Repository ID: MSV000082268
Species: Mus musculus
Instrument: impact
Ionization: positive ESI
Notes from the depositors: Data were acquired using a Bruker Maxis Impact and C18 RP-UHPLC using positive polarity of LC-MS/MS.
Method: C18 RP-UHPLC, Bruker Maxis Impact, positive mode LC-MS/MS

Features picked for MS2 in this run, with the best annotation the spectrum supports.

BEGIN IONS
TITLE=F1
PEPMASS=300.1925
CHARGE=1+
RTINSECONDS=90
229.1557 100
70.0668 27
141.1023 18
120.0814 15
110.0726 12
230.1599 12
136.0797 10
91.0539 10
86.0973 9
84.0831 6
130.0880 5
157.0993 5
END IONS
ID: Ion C14H26N3O4+, likely [M+H]+ of C14H25N3O4; structure open.
Structure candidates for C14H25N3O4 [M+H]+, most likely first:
- Ala-Pro-Ile, CCC(C)C(NC(=O)C1CCCN1C(=O)C(C)N)C(=O)O, p=0.48
- Ala-Pro-Leu, CC(C)CC(NC(=O)C1CCCN1C(=O)C(C)N)C(=O)O, p=0.12
- not listed, p=0.40
Peak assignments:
- 86.0973 C5H12N+
- 91.0539 C7H7+
- 110.0726 C5H8N3+
- 141.1023 C7H13N2O+
- 229.1557 C11H21N2O3+

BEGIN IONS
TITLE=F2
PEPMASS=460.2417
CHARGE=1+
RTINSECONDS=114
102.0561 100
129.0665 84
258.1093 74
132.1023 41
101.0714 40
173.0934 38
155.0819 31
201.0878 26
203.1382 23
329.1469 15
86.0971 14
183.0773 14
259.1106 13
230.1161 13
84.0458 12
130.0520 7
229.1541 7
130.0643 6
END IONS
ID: Ion C19H34N5O8+, likely [M+H]+ of C19H33N5O8; structure open. Likely class: Carboxylic acids and derivatives.
Peak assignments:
- 84.0458 C4H6NO+
- 86.0971 C5H12N+
- 101.0714 C4H9N2O+
- 102.0561 C4H8NO2+
- 129.0665 C5H9N2O2+
- 132.1023 C6H14NO2+
- 155.0819 C7H11N2O2+
- 173.0934 C7H13N2O3+
- 183.0773 C8H11N2O3+
- 201.0878 C8H13N2O4+
- 258.1093 C10H16N3O5+
- 329.1469 C13H21N4O6+

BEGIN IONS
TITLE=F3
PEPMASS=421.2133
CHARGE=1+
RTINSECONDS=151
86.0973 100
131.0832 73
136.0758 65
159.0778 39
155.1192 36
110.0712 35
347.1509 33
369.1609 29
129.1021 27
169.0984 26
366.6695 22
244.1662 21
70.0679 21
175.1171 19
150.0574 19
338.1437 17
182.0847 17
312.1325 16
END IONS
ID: Ion C17H33N4O6S+, likely [M+H]+ of C17H32N4O6S; structure open. Likely class: Polypeptides.
Peak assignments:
- 86.0973 C5H12N+
- 110.0712 C5H8N3+
- 155.1192 C8H15N2O+
- 159.0778 C6H11N2O3+
- 169.0984 C8H13N2O2+
- 244.1662 C11H22N3O3+
- 347.1509 C14H25N3O5S+•
- 369.1609 C16H25N4O4S+

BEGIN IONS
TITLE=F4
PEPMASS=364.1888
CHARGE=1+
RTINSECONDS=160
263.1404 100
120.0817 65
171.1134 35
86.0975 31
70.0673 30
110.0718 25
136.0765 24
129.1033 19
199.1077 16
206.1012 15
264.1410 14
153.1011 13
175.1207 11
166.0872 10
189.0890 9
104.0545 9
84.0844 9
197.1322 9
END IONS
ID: Ion C18H26N3O5+, likely [M+H]+ of C18H25N3O5; structure open.
Structure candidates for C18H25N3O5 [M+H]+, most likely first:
- Thr-Pro-Phe, CC(O)C(N)C(=O)N1CCCC1C(=O)NC(Cc1ccccc1)C(=O)O, p=0.26
- not listed, p=0.74
Peak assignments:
- 86.0975 C5H12N+
- 110.0718 C5H8N3+
- 166.0872 C9H12NO2+
- 171.1134 C8H15N2O2+
- 189.0890 C7H13N2O4+
- 199.1077 C9H15N2O3+
- 263.1404 C14H19N2O3+

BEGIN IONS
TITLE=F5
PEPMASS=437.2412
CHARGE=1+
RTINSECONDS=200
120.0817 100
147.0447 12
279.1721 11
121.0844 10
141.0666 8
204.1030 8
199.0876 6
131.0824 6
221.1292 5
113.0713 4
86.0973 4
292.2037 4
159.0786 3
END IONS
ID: Ion C21H33N4O6+, likely [M+H]+ of C21H32N4O6; structure open. Likely class: Polypeptides.
Peak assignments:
- 86.0973 C5H12N+
- 113.0713 C5H9N2O+
- 131.0824 C5H11N2O2+
- 141.0666 C6H9N2O2+
- 147.0447 C9H7O2+
- 199.0876 C12H11N2O+
- 204.1030 C12H14NO2+
- 221.1292 C12H17N2O2+
- 279.1721 C15H23N2O3+

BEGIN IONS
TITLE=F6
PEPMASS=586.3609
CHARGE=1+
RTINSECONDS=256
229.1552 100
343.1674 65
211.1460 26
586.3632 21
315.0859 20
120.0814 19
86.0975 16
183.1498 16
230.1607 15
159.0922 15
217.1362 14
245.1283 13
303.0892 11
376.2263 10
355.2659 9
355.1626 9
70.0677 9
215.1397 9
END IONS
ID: Ion C31H48N5O6+, likely [M+H]+ of C31H47N5O6; structure open. Likely class: Polypeptides.
Peak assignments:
- 86.0975 C5H12N+
- 159.0922 C10H11N2+
- 183.1498 C10H19N2O+
- 211.1460 C11H19N2O2+
- 215.1397 C10H19N2O3+
- 229.1552 C11H21N2O3+
- 315.0859 C15H13N3O5+•
- 343.1674 C19H23N2O4+
- 355.1626 C15H23N4O6+
- 355.2659 C24H35O2+
- 586.3632 precursor

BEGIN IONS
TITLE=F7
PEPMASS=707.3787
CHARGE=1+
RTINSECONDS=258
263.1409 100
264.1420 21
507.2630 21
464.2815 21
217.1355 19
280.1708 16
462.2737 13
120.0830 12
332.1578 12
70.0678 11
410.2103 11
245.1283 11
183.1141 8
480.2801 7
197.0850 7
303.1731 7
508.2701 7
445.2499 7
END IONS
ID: Ion C37H51N6O8+, likely [M+H]+ of C37H50N6O8; structure open.
Structure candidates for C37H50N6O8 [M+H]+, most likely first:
- CCC(C)C(N)C(=O)NC(CO)C(=O)N1CCCC1C(=O)NC(Cc1ccccc1)C(=O)N1CCCC1C(=O)NC(Cc1ccccc1)C(=O)O (in silico), p=0.17
- CC(C)CC(N)C(=O)NC(CO)C(=O)N1CCCC1C(=O)NC(Cc1ccccc1)C(=O)N1CCCC1C(=O)NC(Cc1ccccc1)C(=O)O (in silico), p=0.05
- not listed, p=0.78
Peak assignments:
- 183.1141 C9H15N2O2+
- 217.1355 C13H17N2O+
- 263.1409 C14H19N2O3+
- 280.1708 C19H22NO+
- 303.1731 C17H23N2O3+
- 332.1578 C12H22N5O6+
- 410.2103 C23H28N3O4+
- 445.2499 C28H33N2O3+
- 462.2737 C23H36N5O5+
- 480.2801 C30H34N5O+
- 507.2630 C28H35N4O5+

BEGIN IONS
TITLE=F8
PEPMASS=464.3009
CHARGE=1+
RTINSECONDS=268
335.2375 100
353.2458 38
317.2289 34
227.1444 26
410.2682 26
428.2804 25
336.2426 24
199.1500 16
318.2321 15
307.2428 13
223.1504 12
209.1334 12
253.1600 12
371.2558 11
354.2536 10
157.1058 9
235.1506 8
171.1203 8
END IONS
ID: Ion C26H42NO6+, likely [M+H]+ of C26H41NO6; structure open. Likely class: Steroids and steroid derivatives.
Structure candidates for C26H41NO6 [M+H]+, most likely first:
- 7-oxo-glycodeoxycholate, CC(CCC(=O)NCC(=O)O)C1CCC2C3C(=O)CC4CC(O)CCC4(C)C3CC(O)C12C, p=0.49
- not listed, p=0.51
Peak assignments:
- 199.1500 C15H19+
- 209.1334 C16H17+
- 223.1504 C17H19+
- 227.1444 C16H19O+
- 235.1506 C18H19+
- 253.1600 C18H21O+
- 307.2428 C23H31+
- 317.2289 C24H29+
- 335.2375 C24H31O+
- 410.2682 C23H38O6+•
- 428.2804 C26H38NO4+

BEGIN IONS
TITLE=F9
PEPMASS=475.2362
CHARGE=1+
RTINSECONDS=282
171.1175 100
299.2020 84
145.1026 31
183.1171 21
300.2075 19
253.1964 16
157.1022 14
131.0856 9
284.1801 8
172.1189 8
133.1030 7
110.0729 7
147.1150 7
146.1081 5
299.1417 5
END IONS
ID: Ion C26H35O8+, likely [M+H]+ of C26H34O8; structure open.
Peak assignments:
- 131.0856 C10H11+
- 145.1026 C11H13+
- 157.1022 C12H13+
- 171.1175 C13H15+
- 183.1171 C14H15+
- 253.1964 C19H25+
- 299.2020 C20H27O2+
